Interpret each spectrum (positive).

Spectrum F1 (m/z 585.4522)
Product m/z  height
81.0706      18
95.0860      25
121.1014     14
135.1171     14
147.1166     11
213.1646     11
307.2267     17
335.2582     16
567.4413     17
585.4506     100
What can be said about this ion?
The ion is C37H61O5+. (p = 0.96). RT = 6.0 min.
Peaks: 81.0706 C6H9+; 95.0860 C7H11+; 121.1014 C9H13+; 135.1171 C10H15+; 147.1166 C11H15+; 213.1646 C16H21+; 307.2267 C19H31O3+; 335.2582 C21H35O3+; 567.4413 C37H59O4+ (loss of H2O); 585.4506 precursor

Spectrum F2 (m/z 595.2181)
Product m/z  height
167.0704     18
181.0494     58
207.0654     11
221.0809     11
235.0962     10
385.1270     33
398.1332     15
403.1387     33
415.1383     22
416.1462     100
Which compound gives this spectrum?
Not annotated. RT = 6.0 min

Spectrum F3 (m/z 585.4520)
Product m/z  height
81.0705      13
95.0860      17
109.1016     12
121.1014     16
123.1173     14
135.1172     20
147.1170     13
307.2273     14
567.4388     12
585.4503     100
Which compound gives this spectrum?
The ion is C37H61O5+. (p = 0.96). RT = 6.1 min.
Peaks: 81.0705 C6H9+; 95.0860 C7H11+; 109.1016 C8H13+; 121.1014 C9H13+; 123.1173 C9H15+; 135.1172 C10H15+; 147.1170 C11H15+; 307.2273 C19H31O3+; 567.4388 C37H59O4+ (loss of H2O); 585.4503 precursor

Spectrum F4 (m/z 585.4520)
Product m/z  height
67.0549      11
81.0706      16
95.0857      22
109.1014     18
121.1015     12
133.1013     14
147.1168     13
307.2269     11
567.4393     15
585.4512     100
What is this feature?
The ion is C37H61O5+. (p = 0.96). RT = 6.1 min.
Peaks: 67.0549 C5H7+; 81.0706 C6H9+; 95.0857 C7H11+; 109.1014 C8H13+; 121.1015 C9H13+; 133.1013 C10H13+; 147.1168 C11H15+; 307.2269 C19H31O3+; 567.4393 C37H59O4+ (loss of H2O); 585.4512 precursor

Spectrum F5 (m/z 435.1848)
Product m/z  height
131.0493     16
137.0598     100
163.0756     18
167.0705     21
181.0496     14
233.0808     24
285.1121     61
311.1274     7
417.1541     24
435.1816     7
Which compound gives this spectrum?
Unassigned. RT = 6.0 min

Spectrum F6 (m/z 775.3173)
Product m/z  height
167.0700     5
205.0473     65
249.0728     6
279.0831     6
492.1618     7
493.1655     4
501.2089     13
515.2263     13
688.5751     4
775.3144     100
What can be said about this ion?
No annotation. RT = 6.0 min

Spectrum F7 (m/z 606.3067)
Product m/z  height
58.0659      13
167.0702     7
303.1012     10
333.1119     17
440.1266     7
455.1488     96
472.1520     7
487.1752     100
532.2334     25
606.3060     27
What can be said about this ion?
Unassigned. RT = 5.8 min

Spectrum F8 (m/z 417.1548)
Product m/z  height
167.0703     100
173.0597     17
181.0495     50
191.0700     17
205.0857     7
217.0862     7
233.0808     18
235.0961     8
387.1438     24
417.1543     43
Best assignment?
The ion is C22H25O8+. Class: Furanoid lignans. (p = 1.00). RT = 5.8 min.
Peaks: 167.0703 C9H11O3+; 173.0597 C11H9O2+; 181.0495 C9H9O4+; 191.0700 C11H11O3+; 205.0857 C12H13O3+; 217.0862 C13H13O3+; 233.0808 C13H13O4+ (loss of C9H12O4); 235.0961 C13H15O4+ (loss of C9H10O4); 387.1438 C21H23O7+ (loss of CH2O); 417.1543 precursor

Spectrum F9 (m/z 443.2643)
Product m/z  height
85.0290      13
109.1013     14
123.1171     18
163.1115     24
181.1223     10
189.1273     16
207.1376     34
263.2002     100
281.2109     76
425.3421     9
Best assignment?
Tentative composition C23H39O8+. (p = 0.86). RT = 6.1 min.
Peaks: 85.0290 C4H5O2+; 109.1013 C8H13+; 123.1171 C9H15+; 163.1115 C11H15O+; 181.1223 C11H17O2+; 189.1273 C13H17O+; 207.1376 C13H19O2+; 263.2002 C17H27O2+ (loss of C6H12O6); 281.2109 C17H29O3+ (loss of C6H10O5)

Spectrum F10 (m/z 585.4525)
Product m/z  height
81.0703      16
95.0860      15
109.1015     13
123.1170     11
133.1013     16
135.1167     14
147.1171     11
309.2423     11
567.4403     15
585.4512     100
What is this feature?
The ion is C37H61O5+. (p = 0.96). RT = 6.1 min.
Peaks: 81.0703 C6H9+; 95.0860 C7H11+; 109.1015 C8H13+; 123.1170 C9H15+; 133.1013 C10H13+; 135.1167 C10H15+; 147.1171 C11H15+; 309.2423 C19H33O3+; 567.4403 C37H59O4+ (loss of H2O); 585.4512 precursor

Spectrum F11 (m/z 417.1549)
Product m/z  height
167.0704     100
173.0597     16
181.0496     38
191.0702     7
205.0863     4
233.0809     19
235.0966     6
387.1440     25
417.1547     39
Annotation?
The ion is C22H25O8+. Class: Furanoid lignans. (p = 1.00). RT = 6.0 min.
Peaks: 167.0704 C9H11O3+; 173.0597 C11H9O2+; 181.0496 C9H9O4+; 191.0702 C11H11O3+; 233.0809 C13H13O4+ (loss of C9H12O4); 235.0966 C13H15O4+ (loss of C9H10O4); 387.1440 C21H23O7+ (loss of CH2O); 417.1547 precursor

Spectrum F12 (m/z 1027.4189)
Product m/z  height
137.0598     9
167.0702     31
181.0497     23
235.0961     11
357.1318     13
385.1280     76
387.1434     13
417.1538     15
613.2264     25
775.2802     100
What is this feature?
Not annotated. RT = 6.0 min

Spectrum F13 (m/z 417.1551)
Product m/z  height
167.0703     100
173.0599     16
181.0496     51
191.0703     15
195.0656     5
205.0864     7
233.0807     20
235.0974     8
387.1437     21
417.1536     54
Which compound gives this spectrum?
The ion is C22H25O8+. Class: Furanoid lignans. (p = 1.00). RT = 6.0 min.
Peaks: 167.0703 C9H11O3+; 173.0599 C11H9O2+; 181.0496 C9H9O4+; 191.0703 C11H11O3+; 195.0656 C10H11O4+; 205.0864 C12H13O3+; 233.0807 C13H13O4+ (loss of C9H12O4); 235.0974 C13H15O4+ (loss of C9H10O4); 387.1437 C21H23O7+ (loss of CH2O); 417.1536 precursor

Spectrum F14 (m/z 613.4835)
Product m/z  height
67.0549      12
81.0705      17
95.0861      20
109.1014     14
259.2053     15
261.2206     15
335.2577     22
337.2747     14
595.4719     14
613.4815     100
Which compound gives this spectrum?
C39H65O5+; most likely C39H64O5 as [M+H]+. No structure assigned. Class: Glycerolipids. (p = 0.94). RT = 6.2 min.
Peaks: 67.0549 C5H7+; 81.0705 C6H9+; 95.0861 C7H11+; 109.1014 C8H13+; 259.2053 C18H27O+; 261.2206 C18H29O+; 335.2577 C21H35O3+; 337.2747 C21H37O3+; 595.4719 C39H63O4+ (loss of H2O); 613.4815 precursor

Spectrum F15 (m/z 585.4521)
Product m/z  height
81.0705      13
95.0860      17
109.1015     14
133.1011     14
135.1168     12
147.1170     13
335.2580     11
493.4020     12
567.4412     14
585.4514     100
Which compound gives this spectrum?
The ion is C37H61O5+. (p = 0.96). RT = 6.2 min.
Peaks: 81.0705 C6H9+; 95.0860 C7H11+; 109.1015 C8H13+; 133.1011 C10H13+; 135.1168 C10H15+; 147.1170 C11H15+; 335.2580 C21H35O3+; 493.4020 C34H53O2+ (loss of C3H8O3); 567.4412 C37H59O4+ (loss of H2O); 585.4514 precursor

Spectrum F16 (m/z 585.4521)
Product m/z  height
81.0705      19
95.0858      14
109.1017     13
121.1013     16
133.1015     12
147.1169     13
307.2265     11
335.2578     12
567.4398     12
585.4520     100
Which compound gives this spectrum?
The ion is C37H61O5+. (p = 0.96). RT = 6.1 min.
Peaks: 81.0705 C6H9+; 95.0858 C7H11+; 109.1017 C8H13+; 121.1013 C9H13+; 133.1015 C10H13+; 147.1169 C11H15+; 307.2265 C19H31O3+; 335.2578 C21H35O3+; 567.4398 C37H59O4+ (loss of H2O); 585.4520 precursor

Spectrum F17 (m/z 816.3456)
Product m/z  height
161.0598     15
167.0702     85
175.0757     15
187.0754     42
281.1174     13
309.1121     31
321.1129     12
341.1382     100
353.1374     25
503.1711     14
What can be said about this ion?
Unassigned. RT = 6.1 min

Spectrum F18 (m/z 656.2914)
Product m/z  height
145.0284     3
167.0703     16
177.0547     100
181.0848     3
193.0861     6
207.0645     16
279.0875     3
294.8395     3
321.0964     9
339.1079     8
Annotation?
C31H46NO14+; most likely C31H42O14 as [M+NH4]+. No structure assigned. Class: Prenol lipids. (p = 0.97). RT = 6.0 min.
Peaks: 167.0703 C9H11O3+; 177.0547 C10H9O3+; 193.0861 C11H13O3+; 207.0645 C11H11O4+; 321.0964 C16H17O7+; 339.1079 C16H19O8+

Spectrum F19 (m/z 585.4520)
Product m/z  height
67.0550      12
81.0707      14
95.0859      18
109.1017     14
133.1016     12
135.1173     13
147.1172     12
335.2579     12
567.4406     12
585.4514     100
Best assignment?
The ion is C37H61O5+. (p = 0.96). RT = 6.2 min.
Peaks: 67.0550 C5H7+; 81.0707 C6H9+; 95.0859 C7H11+; 109.1017 C8H13+; 133.1016 C10H13+; 135.1173 C10H15+; 147.1172 C11H15+; 335.2579 C21H35O3+; 567.4406 C37H59O4+ (loss of H2O); 585.4514 precursor

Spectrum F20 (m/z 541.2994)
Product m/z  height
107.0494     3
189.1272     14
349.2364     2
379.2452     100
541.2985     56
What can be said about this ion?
Unassigned. RT = 5.8 min

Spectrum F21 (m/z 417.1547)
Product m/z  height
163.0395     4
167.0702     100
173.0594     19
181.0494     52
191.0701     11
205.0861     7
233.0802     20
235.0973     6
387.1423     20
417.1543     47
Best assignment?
The ion is C22H25O8+. Class: Furanoid lignans. (p = 1.00). RT = 6.0 min.
Peaks: 163.0395 C9H7O3+; 167.0702 C9H11O3+; 173.0594 C11H9O2+; 181.0494 C9H9O4+; 191.0701 C11H11O3+; 205.0861 C12H13O3+; 233.0802 C13H13O4+ (loss of C9H12O4); 235.0973 C13H15O4+ (loss of C9H10O4); 387.1423 C21H23O7+ (loss of CH2O); 417.1543 precursor

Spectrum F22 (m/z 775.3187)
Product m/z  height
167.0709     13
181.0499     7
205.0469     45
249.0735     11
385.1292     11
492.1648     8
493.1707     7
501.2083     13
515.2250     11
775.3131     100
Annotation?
Unassigned. RT = 6.0 min

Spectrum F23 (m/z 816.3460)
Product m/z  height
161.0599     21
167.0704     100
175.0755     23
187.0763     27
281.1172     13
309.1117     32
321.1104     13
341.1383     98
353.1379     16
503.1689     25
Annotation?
Unknown. RT = 6.1 min

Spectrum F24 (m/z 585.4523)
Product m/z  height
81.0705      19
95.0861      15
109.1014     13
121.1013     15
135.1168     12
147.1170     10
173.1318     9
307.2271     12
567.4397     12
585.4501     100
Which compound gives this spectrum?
The ion is C37H61O5+. (p = 0.96). RT = 6.1 min.
Peaks: 81.0705 C6H9+; 95.0861 C7H11+; 109.1014 C8H13+; 121.1013 C9H13+; 135.1168 C10H15+; 147.1170 C11H15+; 173.1318 C13H17+; 307.2271 C19H31O3+; 567.4397 C37H59O4+ (loss of H2O); 585.4501 precursor

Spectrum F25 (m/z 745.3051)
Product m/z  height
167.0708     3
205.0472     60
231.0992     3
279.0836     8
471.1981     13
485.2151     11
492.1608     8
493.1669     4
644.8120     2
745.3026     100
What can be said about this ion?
Not annotated. RT = 6.1 min

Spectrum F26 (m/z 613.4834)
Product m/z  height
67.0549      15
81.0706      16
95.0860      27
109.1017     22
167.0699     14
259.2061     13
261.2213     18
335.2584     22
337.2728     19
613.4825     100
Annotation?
C39H65O5+; most likely C39H64O5 as [M+H]+. No structure assigned. Class: Glycerolipids. (p = 0.93). RT = 6.2 min.
Peaks: 67.0549 C5H7+; 81.0706 C6H9+; 95.0860 C7H11+; 109.1017 C8H13+; 167.0699 C9H11O3+; 259.2061 C18H27O+; 261.2213 C18H29O+; 335.2584 C21H35O3+; 337.2728 C21H37O3+; 613.4825 precursor

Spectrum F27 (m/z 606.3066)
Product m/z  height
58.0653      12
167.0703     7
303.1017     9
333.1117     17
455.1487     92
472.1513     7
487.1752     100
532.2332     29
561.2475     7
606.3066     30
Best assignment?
Not annotated. RT = 5.9 min

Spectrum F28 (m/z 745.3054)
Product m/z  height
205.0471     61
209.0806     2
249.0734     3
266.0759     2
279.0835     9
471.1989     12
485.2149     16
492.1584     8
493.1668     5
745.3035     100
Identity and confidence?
Unassigned. RT = 6.1 min

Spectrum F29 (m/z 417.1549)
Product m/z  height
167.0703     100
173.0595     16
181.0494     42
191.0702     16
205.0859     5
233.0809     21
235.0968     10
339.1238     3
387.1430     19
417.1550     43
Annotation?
The ion is C22H25O8+. Class: Furanoid lignans. (p = 1.00). RT = 6.2 min.
Peaks: 167.0703 C9H11O3+; 173.0595 C11H9O2+; 181.0494 C9H9O4+; 191.0702 C11H11O3+; 205.0859 C12H13O3+; 233.0809 C13H13O4+ (loss of C9H12O4); 235.0968 C13H15O4+ (loss of C9H10O4); 387.1430 C21H23O7+ (loss of CH2O); 417.1550 precursor

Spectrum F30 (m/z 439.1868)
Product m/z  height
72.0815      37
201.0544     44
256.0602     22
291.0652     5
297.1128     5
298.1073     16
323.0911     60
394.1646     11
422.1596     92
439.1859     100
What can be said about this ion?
Tentative composition C24H27N2O6+. (p = 0.88). RT = 6.1 min.
Peaks: 72.0815 C4H10N+; 201.0544 C12H9O3+; 256.0602 C14H10NO4+ (loss of C10H17NO2); 291.0652 C18H11O4+ (loss of C6H16N2O2); 297.1128 C18H17O4+ (loss of C6H10N2O2); 298.1073 C17H16NO4+ (loss of C7H11NO2); 323.0911 C19H15O5+ (loss of C5H12N2O); 394.1646 C23H24NO5+ (loss of CH3NO); 422.1596 C24H24NO6+ (loss of NH3); 439.1859 precursor

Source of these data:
Sample origin: Nandina domestica
MS platform: Orbitrap Fusion
Sample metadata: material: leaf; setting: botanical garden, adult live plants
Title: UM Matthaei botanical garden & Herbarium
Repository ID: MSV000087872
